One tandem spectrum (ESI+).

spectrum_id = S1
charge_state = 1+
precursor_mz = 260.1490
[86.096]=16 <C5H12N+>
[125.066]=4
[128.068]=10
[129.052]=5
[140.067]=10
[170.156]=5
[190.998]=6
[196.133]=24 <C11H18NO2+>
[207.053]=5
[208.008]=5
[214.143]=84 <C11H20NO3+>
[215.150]=5
[233.012]=4
[260.149]=100 <C12H22NO5+ precursor>
Assignment: C12H22NO5+; most likely C12H21NO5 as [M+H]+. No structure assigned. Retention 50 s.

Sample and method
Source: Homo sapiens
Instrument: maXis
Extract: 90% ethanol
Material: feces (swab extract)
Project: AMG 500 09202016
Accession: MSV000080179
